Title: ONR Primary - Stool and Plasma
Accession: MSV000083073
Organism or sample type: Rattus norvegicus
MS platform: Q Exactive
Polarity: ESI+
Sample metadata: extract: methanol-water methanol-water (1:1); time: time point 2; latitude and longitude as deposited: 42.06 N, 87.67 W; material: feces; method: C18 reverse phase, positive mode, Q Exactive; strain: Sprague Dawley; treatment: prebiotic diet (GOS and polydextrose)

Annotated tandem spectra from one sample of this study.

{"spectrum": 1, "pepmass": 116.0708, "precursorCharge": "1+", "rtSeconds": 15, "peak_list": [[70.066, 100, "C4H8N+ (loss of CH2O2)"], [71.069, 3], [74.024, 20, "C2H4NO2+ (loss of C3H6)"], [116.071, 24, "C5H10NO2+ (precursor)"]]}
Call: Composition C5H10NO2+; not identified further. Possibly formed in the source.

{"spectrum": 2, "pepmass": 160.1333, "precursorCharge": "1+", "rtSeconds": 17, "peak_list": [[55.055, 11, "C4H7+"], [59.050, 2], [60.082, 32, "C3H10N+"], [83.050, 7, "C5H7O+ (loss of C3H11NO)"], [101.060, 47, "C5H9O2+ (loss of C3H9N)"], [102.063, 2], [148.047, 2], [160.133, 100, "C8H18NO2+ (precursor)"]]}
Call: Composition C8H18NO2+; not identified further.

{"spectrum": 3, "pepmass": 155.0816, "precursorCharge": "1+", "rtSeconds": 18, "peak_list": [[95.061, 56, "C5H7N2+ (loss of C2H4O2)"], [109.076, 7, "C6H9N2+ (loss of CH2O2)"], [110.072, 29], [131.019, 2], [137.071, 100, "C7H9N2O+ (loss of H2O)"], [138.075, 4], [155.081, 28, "C7H11N2O2+ (precursor)"]]}
Call: Likely formula C7H10N2O2 ([M+H]+, ion C7H11N2O2+).
Ranked candidates for C7H10N2O2 [M+H]+: 3-(1-methylimidazol-4-yl)propanoic acid, Cn1cnc(CCC(=O)O)c1 (10%); not listed (90%)

{"spectrum": 4, "pepmass": 175.1190, "precursorCharge": "1+", "rtSeconds": 18, "peak_list": [[57.046, 2], [60.056, 60], [70.066, 100, "C4H8N+"], [71.061, 3], [71.069, 2], [72.081, 7, "C4H10N+"], [84.045, 3], [87.045, 5], [98.060, 2, "C5H8NO+ (loss of CH7N3O)"], [101.060, 3], [104.071, 2], [111.056, 2], [112.076, 18], [112.087, 8, "C5H10N3+ (loss of CH5NO2)"], [113.071, 4, "C5H9N2O+ (loss of CH6N2O)"], [115.087, 6, "C5H11N2O+ (loss of CH4N2O)"], [116.071, 64, "C5H10NO2+ from *CCCC(N)C(=O)O"], [130.050, 2], [130.098, 22, "C5H12N3O+ (loss of CH3NO)"], [140.107, 4], [157.061, 3], [157.108, 4, "C6H13N4O+ (loss of H2O)"], [158.092, 18, "C6H12N3O2+ (loss of NH3)"], [159.076, 4], [166.047, 2], [175.119, 63, "C6H15N4O2+ (precursor)"]]}
Call: C6H14N4O2, seen as [M+H]+. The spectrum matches Arginine, N=C(N)NCCCC(N)C(=O)O (MSI level 2).

{"spectrum": 5, "pepmass": 101.0602, "precursorCharge": "1+", "rtSeconds": 21, "peak_list": [[55.055, 100, "C4H7+ (loss of CH2O2)"], [56.050, 74], [57.034, 4], [57.054, 3], [58.999, 3], [59.050, 30, "C3H7O+ (loss of C2H2O)"], [72.081, 6], [73.029, 2], [77.009, 4], [82.066, 2], [83.050, 15, "C5H7O+ (loss of H2O)"], [84.045, 63], [84.081, 4], [85.029, 2], [101.060, 31, "C5H9O2+ (precursor)"]]}
Call: Likely formula C5H8O2 ([M+H]+, ion C5H9O2+).
Ranked candidates for C5H8O2 [M+H]+: 5-valerolactone, O=C1CCCCO1 (24%); 4-pentenoic acid, C=CCCC(=O)O (5%); Gamma-Valerolactone, CC1CCC(=O)O1 (5%); Glutaraldehyde, O=CCCCC=O (3%); not listed (63%)

{"spectrum": 6, "pepmass": 182.0814, "precursorCharge": "1+", "rtSeconds": 22, "peak_list": [[69.034, 8], [83.050, 3], [85.029, 2], [87.045, 2], [91.055, 8, "C7H7+ (loss of C2H5NO3)"], [95.050, 4, "C6H7O+ (loss of C3H5NO2)"], [111.045, 3], [119.049, 24, "C8H7O+ (loss of CH5NO2)"], [123.044, 40, "C7H7O2+ (loss of C2H5NO)"], [136.076, 100, "C8H10NO+ (loss of CH2O2)"], [137.079, 4], [137.107, 6], [147.044, 19, "C9H7O2+ (loss of H2O + NH3)"], [165.055, 41, "C9H9O3+ (loss of NH3)"], [166.058, 2], [182.081, 7, "C9H12NO3+ (precursor)"]]}
Call: Level 2: Tyrosine | C9H11NO3 | [M+H]+ | NC(Cc1ccc(O)cc1)C(=O)O

{"spectrum": 7, "pepmass": 190.1439, "precursorCharge": "1+", "rtSeconds": 22, "peak_list": [[55.055, 12, "C4H7+"], [56.050, 2, "C3H6N+"], [70.066, 2, "C4H8N+"], [72.081, 19, "C4H10N+"], [73.065, 5, "C4H9O+"], [82.066, 7, "C5H8N+"], [83.050, 6, "C5H7O+"], [84.045, 2, "C4H6NO+"], [84.081, 16, "C5H10N+"], [85.085, 2], [90.055, 2, "C3H8NO2+"], [90.092, 9, "C4H12NO+"], [98.097, 2, "C6H12N+ (loss of C3H8O3)"], [100.076, 11, "C5H10NO+ (loss of C4H10O2)"], [101.060, 34, "C5H9O2+ (loss of C4H11NO)"], [112.076, 7, "C6H10NO+ (loss of C3H10O2)"], [118.086, 3, "C5H12NO2+ (loss of C4H8O)"], [126.091, 13, "C7H12NO+ (loss of C2H8O2)"], [126.128, 3, "C8H16N+ (loss of CH2O2 + H2O)"], [128.071, 3, "C6H10NO2+ (loss of C3H10O)"], [129.102, 10], [130.050, 6], [130.086, 8, "C6H12NO2+ (loss of C3H8O)"], [144.102, 7, "C7H14NO2+ (loss of C2H6O)"], [154.123, 25, "C9H16NO+ (loss of 2 H2O)"], [172.097, 2], [172.133, 23, "C9H18NO2+ (loss of H2O)"], [190.144, 100, "C9H20NO3+ (precursor)"]]}
Call: Likely formula C9H19NO3 ([M+H]+, ion C9H20NO3+).
Ranked candidates for C9H19NO3 [M+H]+: CC(O)C(C)NCCCCC(=O)O (in silico) (8%); 5-(4-hydroxybutylamino)pentanoic acid, O=C(O)CCCCNCCCCO (7%); not listed (85%)

{"spectrum": 8, "pepmass": 196.0970, "precursorCharge": "1+", "rtSeconds": 23, "peak_list": [[55.055, 26, "C4H7+"], [59.050, 5, "C3H7O+"], [83.050, 13, "C5H7O+"], [87.045, 2], [96.045, 89, "C5H6NO+"], [97.048, 3], [101.060, 54, "C5H9O2+ (loss of C5H5NO)"], [109.076, 2], [121.065, 2], [123.092, 4], [150.055, 2], [150.066, 3], [151.123, 6], [152.071, 10, "C8H10NO2+ (loss of C2H4O)"], [166.047, 2], [175.053, 4], [178.085, 3], [196.097, 100, "C10H14NO3+ (precursor)"]]}
Call: Composition C10H14NO3+; not identified further.
Ranked candidates for C10H13NO3 [M+H]+: 5-(4-oxo-1-pyridinyl)pentanoic acid, O=C(O)CCCCn1ccc(=O)cc1 (14%); O=C([O-])CCCC[n+]1cccc(O)c1 (in silico) (3%); not listed (83%)

{"spectrum": 9, "pepmass": 174.1239, "precursorCharge": "1+", "rtSeconds": 23, "peak_list": [[57.046, 19, "C2H5N2+"], [60.056, 4], [69.034, 1], [70.066, 8, "C4H8N+"], [71.061, 22, "C3H7N2+"], [84.045, 1], [84.081, 1], [86.061, 4, "C4H8NO+ (loss of C3H8N2O)"], [87.045, 30, "C4H7O2+ (loss of C3H9N3)"], [88.048, 1], [88.087, 3, "C3H10N3+ (loss of C4H6O2)"], [97.076, 1], [101.060, 1], [104.071, 17, "C4H10NO2+ (loss of C3H6N2)"], [112.076, 3, "C6H10NO+ (loss of CH6N2O)"], [114.056, 1], [114.092, 1], [115.087, 1], [116.071, 4, "C5H10NO2+ (loss of C2H6N2)"], [125.071, 5, "C6H9N2O+ (loss of CH7NO)"], [128.071, 2, "C6H10NO2+ (loss of CH6N2)"], [128.107, 1], [130.098, 1, "C5H12N3O+ (loss of C2H4O)"], [143.082, 8, "C6H11N2O2+ (loss of CH5N)"], [156.065, 1], [156.102, 1], [158.093, 1, "C6H12N3O2+ (loss of CH4)"], [174.124, 100, "C7H16N3O2+ (precursor)"]]}
Call: Likely formula C7H15N3O2 ([M+H]+, ion C7H16N3O2+). Likely class: Carboxylic acids and derivatives.
Ranked candidates for C7H15N3O2 [M+H]+: CN=C(NC)NCCCC(=O)O (in silico) (21%); not listed (79%)

{"spectrum": 10, "pepmass": 225.1233, "precursorCharge": "1+", "rtSeconds": 24, "peak_list": [[55.055, 7, "C4H7+"], [59.050, 2, "C3H7O+"], [80.050, 17, "C5H6N+"], [81.034, 2, "C5H5O+"], [82.066, 2, "C5H8N+"], [83.050, 4, "C5H7O+"], [84.081, 4, "C5H10N+"], [87.045, 4, "C4H7O2+"], [96.045, 3, "C5H6NO+"], [100.076, 4, "C5H10NO+"], [101.060, 12, "C5H9O2+"], [108.045, 6, "C6H6NO+"], [109.076, 4, "C6H9N2+"], [110.072, 4], [112.076, 3, "C6H10NO+"], [123.092, 9, "C7H11N2+"], [124.076, 8, "C7H10NO+"], [126.055, 17, "C6H8NO2+ (loss of C5H9NO)"], [135.092, 2, "C8H11N2+ (loss of C3H6O3)"], [138.055, 2, "C7H8NO2+ (loss of C4H9NO)"], [138.091, 3, "C8H12NO+ (loss of C3H5NO2)"], [156.077, 3], [179.118, 26, "C10H15N2O+ (loss of CH2O2)"], [180.101, 2, "C10H14NO2+ (loss of CH3NO)"], [181.097, 3, "C9H13N2O2+ (loss of C2H4O)"], [181.133, 5, "C10H17N2O+ (loss of CO2)"], [208.096, 7], [225.123, 100, "C11H17N2O3+ (precursor)"]]}
Call: Likely formula C11H16N2O3 ([M+H]+, ion C11H17N2O3+).

{"spectrum": 11, "pepmass": 121.0651, "precursorCharge": "1+", "rtSeconds": 24, "peak_list": [[53.039, 1], [55.019, 1], [56.050, 2], [65.039, 1], [74.061, 2], [77.039, 1], [79.055, 1], [81.045, 1], [91.055, 27, "C7H7+ (loss of CH2O)"], [92.058, 2], [93.070, 41, "C7H9+ (loss of CO)"], [94.074, 2], [95.050, 18, "C6H7O+ (loss of C2H2)"], [97.008, 2], [103.055, 37, "C8H7+ (loss of H2O)"], [104.058, 2], [105.045, 2], [121.065, 100, "C8H9O+ (precursor)"]]}
Call: Composition C8H9O+; not identified further.

{"spectrum": 12, "pepmass": 294.2177, "precursorCharge": "1+", "rtSeconds": 25, "peak_list": [[56.050, 2], [60.045, 3], [70.066, 2], [72.081, 60, "C4H10N+"], [84.045, 3], [84.081, 35, "C5H10N+"], [85.066, 3], [86.097, 3], [107.050, 9, "C7H7O+"], [114.067, 2], [120.081, 4, "C8H10N+"], [123.055, 3], [126.092, 3], [129.102, 5, "C6H13N2O+"], [130.050, 3], [130.086, 14, "C6H12NO2+"], [147.076, 5], [149.060, 4, "C9H9O2+"], [166.087, 4], [206.118, 100, "C12H16NO2+ (loss of C4H12N2)"], [207.121, 6], [223.144, 11, "C12H19N2O2+ (loss of C4H9N)"], [248.140, 5], [264.135, 2], [276.143, 3], [277.191, 28, "C16H25N2O2+ (loss of NH3)"], [278.195, 3], [294.217, 41, "C16H28N3O2+ (precursor)"]]}
Call: Composition C16H28N3O2+; not identified further.

{"spectrum": 13, "pepmass": 170.0926, "precursorCharge": "1+", "rtSeconds": 25, "peak_list": [[67.055, 5, "C5H7+"], [69.034, 3, "C4H5O+"], [72.081, 4, "C4H10N+ (loss of C3H2N2O2)"], [79.055, 3], [81.070, 3], [82.066, 3], [83.050, 4, "C5H7O+ (loss of C2H5N3O)"], [84.045, 5, "C4H6NO+ (loss of C3H6N2O)"], [95.050, 3], [97.029, 4, "C5H5O2+ (loss of C2H7N3)"], [100.076, 84, "C5H10NO+ (loss of C2H2N2O)"], [109.077, 5, "C6H9N2+ (loss of CH3NO2)"], [109.102, 3], [110.060, 4, "C6H8NO+ (loss of CH4N2O)"], [110.096, 4], [111.044, 4, "C6H7O2+ (loss of CH5N3)"], [111.081, 3], [124.076, 5], [125.071, 4, "C6H9N2O+ (loss of CH3NO)"], [128.071, 6, "C6H10NO2+ (loss of CH2N2)"], [142.086, 4], [142.097, 31, "C6H12N3O+ (loss of CO)"], [151.087, 4], [152.071, 11], [152.082, 3], [153.065, 5], [153.091, 6], [170.093, 100, "C7H12N3O2+ (precursor)"]]}
Call: Likely formula C7H11N3O2 ([M+H]+, ion C7H12N3O2+).
Ranked candidates for C7H11N3O2 [M+H]+: 5-ethyl-2-imino-5-methyl-1,3-diazinane-4,6-dione, CCC1(C)C(=O)NC(=N)NC1=O (25%); not listed (75%)

{"spectrum": 14, "pepmass": 148.0606, "precursorCharge": "1+", "rtSeconds": 26, "peak_list": [[56.050, 3, "C3H6N+ (loss of C2H4O4)"], [60.082, 5], [84.045, 100, "C4H6NO+ (loss of CH2O2 + H2O)"], [84.081, 7], [85.029, 2, "C4H5O2+ (loss of CH5NO2)"], [85.048, 3], [85.065, 3], [88.040, 4], [102.055, 27, "C4H8NO2+ (loss of CH2O2)"], [119.049, 3], [130.050, 21, "C5H8NO3+ (loss of H2O)"], [130.086, 2], [148.060, 6, "C5H10NO4+ (precursor)"]]}
Call: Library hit: glutamic acid; C5H9NO4; [M+H]+; NC(CCC(=O)O)C(=O)O.

{"spectrum": 15, "pepmass": 279.1011, "precursorCharge": "1+", "rtSeconds": 28, "peak_list": [[56.050, 24, "C3H6N+"], [61.011, 7, "C2H5S+"], [70.066, 6], [84.045, 48, "C4H6NO+"], [84.081, 2], [102.055, 9, "C4H8NO2+ from *CCC(N)C(=O)O"], [104.053, 79, "C4H10NS+"], [122.060, 3, "C7H8NO+"], [130.050, 21, "C5H8NO3+"], [131.016, 3, "C5H7O2S+"], [133.032, 72, "C5H9O2S+ from *C(CCSC)C(=O)O"], [150.058, 100, "C5H12NO2S+"], [151.062, 2], [168.065, 8, "C8H10NO3+"], [170.063, 3, "C8H12NOS+"], [216.069, 9, "C9H14NO3S+ (loss of CH5NO2)"], [236.113, 2], [261.087, 16], [262.073, 7], [279.099, 17, "C10H19N2O5S+ (precursor)"]]}
Call: [M+H]+, C10H18N2O5S, CSCCC(N=C(O)CCC(N)C(=O)O)C(=O)O, gamma-Glutamylmethionine [level 2]. (Organic acids and derivatives / Carboxylic acids and derivatives)

{"spectrum": 16, "pepmass": 173.1288, "precursorCharge": "1+", "rtSeconds": 28, "peak_list": [[57.046, 5, "C2H5N2+"], [71.061, 6, "C3H7N2+"], [72.045, 6, "C3H6NO+"], [72.081, 18, "C4H10N+"], [83.050, 2, "C5H7O+ (loss of C3H10N2O)"], [84.081, 2, "C5H10N+ (loss of C3H7NO2)"], [86.097, 6, "C5H12N+ (loss of C3H5NO2)"], [87.045, 8, "C4H7O2+ (loss of C4H10N2)"], [104.071, 5, "C4H10NO2+ (loss of C4H7N)"], [110.097, 15, "C7H12N+ (loss of CH5NO2)"], [111.100, 2], [113.108, 5, "C6H13N2+ (loss of C2H4O2)"], [114.092, 100, "C6H12NO+ from *CCCCNC(C)=O"], [115.095, 3], [131.118, 51, "C6H15N2O+ (loss of C2H2O)"], [143.082, 2, "C6H11N2O2+ (loss of C2H6)"], [154.086, 5], [154.123, 7], [173.128, 8, "C8H17N2O2+ (precursor)"]]}
Call: [M+H]+, C8H16N2O2, CC(=O)NCCCCNC(C)=O, N-(4-acetamidobutyl)acetamide [level 2]. Compound class: Organic acids and derivatives / Carboxylic acids and derivatives.

{"spectrum": 17, "pepmass": 272.1129, "precursorCharge": "1+", "rtSeconds": 29, "peak_list": [[60.045, 23, "C2H6NO+"], [67.055, 6, "C5H7+"], [69.034, 8, "C4H5O+"], [70.066, 18, "C4H8N+"], [79.055, 7, "C6H7+"], [81.034, 6, "C5H5O+"], [81.070, 19, "C6H9+"], [84.081, 8, "C5H10N+"], [91.055, 53, "C7H7+"], [94.066, 9, "C6H8N+"], [95.050, 11, "C6H7O+"], [99.045, 10, "C5H7O2+"], [100.040, 32, "C4H6NO2+"], [101.024, 12, "C4H5O3+"], [109.065, 13, "C7H9O+"], [111.045, 6, "C6H7O2+"], [119.049, 16, "C8H7O+"], [136.076, 9, "C8H10NO+"], [137.060, 10, "C8H9O2+"], [142.050, 9, "C6H8NO3+"], [142.087, 13, "C7H12NO2+"], [154.086, 39, "C8H12NO2+"], [166.087, 6, "C9H12NO2+"], [172.097, 7, "C8H14NO3+"], [208.097, 6, "C11H14NO3+ (loss of CH2O2 + H2O)"], [226.144, 7], [254.103, 6, "C12H16NO5+ (loss of H2O)"], [272.113, 100, "C12H18NO6+ (precursor)"]]}
Call: Tentative composition C12H18NO6+.

{"spectrum": 18, "pepmass": 290.1235, "precursorCharge": "1+", "rtSeconds": 29, "peak_list": [[60.045, 23, "C2H6NO+"], [70.066, 6, "C4H8N+"], [79.055, 6, "C6H7+"], [81.071, 11, "C6H9+"], [84.081, 9, "C5H10N+"], [85.029, 6, "C4H5O2+"], [91.055, 51, "C7H7+"], [93.070, 6, "C7H9+"], [94.066, 8, "C6H8N+"], [95.050, 8, "C6H7O+"], [100.040, 29, "C4H6NO2+"], [101.024, 14, "C4H5O3+"], [108.081, 6, "C7H10N+"], [109.065, 12, "C7H9O+"], [116.071, 6, "C5H10NO2+"], [118.050, 8, "C4H8NO3+"], [119.049, 12, "C8H7O+"], [130.086, 5, "C6H12NO2+"], [136.076, 8, "C8H10NO+"], [137.060, 15, "C8H9O2+"], [142.050, 6, "C6H8NO3+"], [142.087, 6, "C7H12NO2+"], [154.086, 26, "C8H12NO2+"], [172.097, 14, "C8H14NO3+"], [190.087, 5, "C11H12NO2+"], [254.102, 6, "C12H16NO5+ (loss of 2 H2O)"], [272.113, 100, "C12H18NO6+ (loss of H2O)"], [273.117, 7]]}
Call: Likely formula C12H19NO7 ([M+H]+, ion C12H20NO7+).

{"spectrum": 19, "pepmass": 337.1032, "precursorCharge": "1+", "rtSeconds": 30, "peak_list": [[70.066, 3, "C4H8N+"], [81.034, 1], [83.050, 1], [84.045, 2], [84.081, 13, "C5H10N+"], [86.097, 2], [129.102, 2], [130.086, 4, "C6H12NO2+"], [208.043, 3], [216.090, 5], [245.092, 20, "C13H13N2O3+ (loss of C2H4O4)"], [246.095, 2], [248.304, 1], [262.096, 4], [266.208, 2], [291.097, 64, "C14H15N2O5+ (loss of CH2O2)"], [292.100, 6], [301.121, 2], [319.128, 3], [337.103, 100, "C15H17N2O7+ (precursor)"]]}
Call: Tentative composition C15H17N2O7+.

{"spectrum": 20, "pepmass": 252.1231, "precursorCharge": "1+", "rtSeconds": 30, "peak_list": [[55.055, 23, "C4H7+"], [56.965, 3], [59.050, 6, "C3H7O+"], [72.081, 6, "C4H10N+"], [83.050, 13, "C5H7O+"], [84.045, 4, "C4H6NO+"], [84.081, 13, "C5H10N+"], [101.060, 53, "C5H9O2+"], [102.063, 3], [104.108, 4, "C5H14NO+"], [109.029, 3], [110.072, 3], [123.044, 3], [123.091, 3], [124.167, 3], [136.062, 3], [136.076, 3, "C8H10NO+"], [152.071, 80, "C8H10NO2+"], [165.055, 5, "C9H9O3+ (loss of C4H9NO)"], [166.086, 6, "C9H12NO2+ (loss of C4H6O2)"], [182.080, 7], [193.097, 4], [206.116, 3], [206.153, 4], [207.076, 3], [234.112, 3, "C13H16NO3+ (loss of H2O)"], [241.997, 3], [252.122, 100, "C13H18NO4+ (precursor)"]]}
Call: Composition C13H18NO4+; not identified further.

{"spectrum": 21, "pepmass": 309.1810, "precursorCharge": "1+", "rtSeconds": 31, "peak_list": [[70.066, 20, "C4H8N+"], [72.082, 5, "C4H10N+"], [84.045, 4], [84.081, 100, "C5H10N+"], [85.065, 4], [85.084, 3], [86.097, 16, "C5H12N+"], [95.061, 3], [95.916, 2], [98.061, 3], [126.055, 7, "C6H8NO2+"], [130.086, 26, "C6H12NO2+"], [136.075, 3], [137.095, 22], [138.090, 4], [149.060, 11, "C9H9O2+"], [180.102, 63, "C10H14NO2+"], [193.071, 3], [195.113, 5, "C10H15N2O2+"], [213.123, 23, "C10H17N2O3+ (loss of C6H8O)"], [264.160, 11, "C15H22NO3+ (loss of CH3NO)"], [291.094, 4], [292.156, 5], [309.180, 53, "C16H25N2O4+ (precursor)"]]}
Call: Tentative composition C16H25N2O4+.

{"spectrum": 22, "pepmass": 220.1182, "precursorCharge": "1+", "rtSeconds": 32, "peak_list": [[57.071, 3, "C4H9+"], [59.050, 3, "C3H7O+"], [60.045, 19], [69.071, 4, "C5H9+"], [72.045, 10, "C3H6NO+"], [85.065, 8, "C5H9O+"], [86.097, 12, "C5H12N+"], [87.081, 2, "C5H11O+"], [90.055, 100, "C3H8NO2+"], [95.050, 4, "C6H7O+"], [98.024, 6, "C4H4NO2+"], [103.076, 7, "C5H11O2+ from *C(O)C(C)(C)CO"], [116.034, 16, "C4H6NO3+ from *C(=O)NCCC(=O)O"], [124.076, 12, "C7H10NO+ (loss of C2H8O4)"], [132.102, 14], [142.086, 7, "C7H12NO2+ (loss of C2H6O3)"], [158.060, 3], [160.097, 2, "C7H14NO3+ from *CNC(=O)C(O)C(C)(C)CO"], [166.086, 3, "C9H12NO2+ (loss of 3 H2O)"], [173.128, 6], [174.113, 3, "C8H16NO3+ (loss of CH2O2)"], [175.087, 10], [184.097, 22, "C9H14NO3+ (loss of 2 H2O)"], [202.107, 29, "C9H16NO4+ (loss of H2O)"], [202.144, 4], [220.118, 29, "C9H18NO5+ (precursor)"]]}
Call: [M+H]+ of pantothenic acid (C9H17NO5); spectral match. OC(=O)CCNC(=O)C(O)C(C)(C)CO
